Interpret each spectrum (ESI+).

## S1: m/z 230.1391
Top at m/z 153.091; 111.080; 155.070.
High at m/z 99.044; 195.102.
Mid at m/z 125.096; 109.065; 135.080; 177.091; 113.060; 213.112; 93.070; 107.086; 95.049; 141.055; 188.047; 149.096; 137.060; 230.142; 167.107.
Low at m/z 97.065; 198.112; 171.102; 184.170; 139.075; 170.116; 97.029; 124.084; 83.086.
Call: Composition C11H20NO4+; not identified further. RT = 4.4 min.
Annotated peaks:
  m/z 213.112 C11H17O4+ (NH3 lost)
  m/z 198.112 C10H16NO3+ (CH4O lost)
  m/z 195.102 C11H15O3+ (H2O + NH3 lost)
  m/z 177.091 C11H13O2+ (2 H2O + NH3 lost)
  m/z 167.107 C10H15O2+ (CH5NO2 lost)
  m/z 155.070 C8H11O3+ (C3H9NO lost)
  m/z 153.091 C9H13O2+ (C2H7NO2 lost)
  m/z 149.096 C10H13O+ (CH7NO3 lost)
  m/z 141.055 C7H9O3+ (C4H11NO lost)
  m/z 137.060 C8H9O2+ (C3H11NO2 lost)
  m/z 135.080 C9H11O+ (C2H9NO3 lost)
  m/z 125.096 C8H13O+
  m/z 113.060 C6H9O2+
  m/z 111.080 C7H11O+
  m/z 109.065 C7H9O+
  m/z 107.086 C8H11+
  m/z 99.044 C5H7O2+
  m/z 97.065 C6H9O+
  m/z 95.049 C6H7O+
  m/z 93.070 C7H9+

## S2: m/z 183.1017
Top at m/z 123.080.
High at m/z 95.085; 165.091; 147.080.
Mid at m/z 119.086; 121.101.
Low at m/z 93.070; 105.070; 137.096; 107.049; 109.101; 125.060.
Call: Composition C10H15O3+; not identified further. RT = 4.4 min.
Annotated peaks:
  m/z 165.091 C10H13O2+ (H2O lost)
  m/z 147.080 C10H11O+ (2 H2O lost)
  m/z 119.086 C9H11+ (CH2O2 + H2O lost)
  m/z 105.070 C8H9+ (C2H6O3 lost)
  m/z 95.085 C7H11+ (C3H4O3 lost)
  m/z 93.070 C7H9+ (C3H6O3 lost)

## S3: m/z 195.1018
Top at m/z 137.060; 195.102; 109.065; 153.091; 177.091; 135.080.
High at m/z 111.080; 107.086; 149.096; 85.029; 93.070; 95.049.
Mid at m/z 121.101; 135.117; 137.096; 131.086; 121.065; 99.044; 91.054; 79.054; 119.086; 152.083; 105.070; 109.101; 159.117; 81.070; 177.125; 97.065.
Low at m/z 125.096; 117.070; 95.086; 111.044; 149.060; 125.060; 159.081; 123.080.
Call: Composition C11H15O3+; not identified further. RT = 4.4 min.
Annotated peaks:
  m/z 195.102 C11H15O3+ (precursor)
  m/z 177.091 C11H13O2+ (H2O lost)
  m/z 153.091 C9H13O2+ (C2H2O lost)
  m/z 149.096 C10H13O+ (CH2O2 lost)
  m/z 137.096 C9H13O+ (C2H2O2 lost)
  m/z 137.060 C8H9O2+ (C3H6O lost)
  m/z 135.080 C9H11O+ (C2H4O2 lost)
  m/z 131.086 C10H11+ (CH2O2 + H2O lost)
  m/z 125.096 C8H13O+ (C3H2O2 lost)
  m/z 121.065 C8H9O+ (C3H6O2 lost)
  m/z 119.086 C9H11+ (C2H4O3 lost)
  m/z 117.070 C9H9+ (C2H6O3 lost)
  m/z 111.080 C7H11O+ (C4H4O2 lost)
  m/z 111.044 C6H7O2+ (C5H8O lost)
  m/z 109.101 C8H13+ (C3H2O3 lost)
  m/z 109.065 C7H9O+ (C4H6O2 lost)
  m/z 107.086 C8H11+ (C3H4O3 lost)
  m/z 105.070 C8H9+ (C3H6O3 lost)
  m/z 99.044 C5H7O2+ (C6H8O lost)
  m/z 97.065 C6H9O+ (C5H6O2 lost)
  m/z 95.086 C7H11+
  m/z 95.049 C6H7O+
  m/z 93.070 C7H9+
  m/z 91.054 C7H7+
  m/z 85.029 C4H5O2+
  m/z 81.070 C6H9+
  m/z 79.054 C6H7+

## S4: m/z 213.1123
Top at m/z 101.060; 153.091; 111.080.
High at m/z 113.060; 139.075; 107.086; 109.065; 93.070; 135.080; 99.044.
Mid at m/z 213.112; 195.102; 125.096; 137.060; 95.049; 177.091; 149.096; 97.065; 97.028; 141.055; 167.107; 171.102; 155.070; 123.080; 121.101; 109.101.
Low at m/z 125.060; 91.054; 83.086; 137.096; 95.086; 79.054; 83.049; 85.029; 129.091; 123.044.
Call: Composition C11H17O4+; not identified further. RT = 4.5 min.
Annotated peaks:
  m/z 213.112 C11H17O4+ (precursor)
  m/z 195.102 C11H15O3+ (H2O lost)
  m/z 177.091 C11H13O2+ (2 H2O lost)
  m/z 171.102 C9H15O3+ (C2H2O lost)
  m/z 167.107 C10H15O2+ (CH2O2 lost)
  m/z 155.070 C8H11O3+ (C3H6O lost)
  m/z 153.091 C9H13O2+ (C2H4O2 lost)
  m/z 149.096 C10H13O+ (CH2O2 + H2O lost)
  m/z 141.055 C7H9O3+ (C4H8O lost)
  m/z 139.075 C8H11O2+ (C3H6O2 lost)
  m/z 137.060 C8H9O2+ (C3H8O2 lost)
  m/z 135.080 C9H11O+ (C2H6O3 lost)
  m/z 125.096 C8H13O+ (C3H4O3 lost)
  m/z 125.060 C7H9O2+ (C4H8O2 lost)
  m/z 113.060 C6H9O2+
  m/z 111.080 C7H11O+
  m/z 109.101 C8H13+
  m/z 109.065 C7H9O+
  m/z 107.086 C8H11+
  m/z 101.060 C5H9O2+
  m/z 99.044 C5H7O2+
  m/z 97.065 C6H9O+
  m/z 97.028 C5H5O2+
  m/z 95.049 C6H7O+
  m/z 93.070 C7H9+
  m/z 91.054 C7H7+

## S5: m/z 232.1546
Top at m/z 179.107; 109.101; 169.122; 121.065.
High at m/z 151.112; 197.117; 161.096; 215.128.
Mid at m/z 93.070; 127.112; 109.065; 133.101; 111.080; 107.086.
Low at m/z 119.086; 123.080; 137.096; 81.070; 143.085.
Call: Composition C11H22NO4+; not identified further. RT = 4.5 min.
Annotated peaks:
  m/z 215.128 C11H19O4+ (NH3 lost)
  m/z 197.117 C11H17O3+ (H2O + NH3 lost)
  m/z 179.107 C11H15O2+ (2 H2O + NH3 lost)
  m/z 169.122 C10H17O2+ (CH5NO2 lost)
  m/z 161.096 C11H13O+ (H9NO3 lost)
  m/z 151.112 C10H15O+ (CH7NO3 lost)
  m/z 133.101 C10H13+ (CH9NO4 lost)
  m/z 127.112 C8H15O+
  m/z 121.065 C8H9O+
  m/z 119.086 C9H11+
  m/z 111.080 C7H11O+
  m/z 109.101 C8H13+
  m/z 109.065 C7H9O+
  m/z 107.086 C8H11+
  m/z 93.070 C7H9+

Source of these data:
Source given for the study: environmental samples
MS platform: Q Exactive
Study design: Non-targeted metabolomics of dissolved organic matter extracted from seawater of a Patagonian fjord. Samples were taken at several stations and depths.
Preparation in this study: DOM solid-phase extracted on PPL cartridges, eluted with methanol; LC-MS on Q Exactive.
Setting: water depth 2 m
Material: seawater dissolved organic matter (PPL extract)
Extract: PPL solid-phase extraction, methanol
Data set: DOM - Patagonia Fjord
Repository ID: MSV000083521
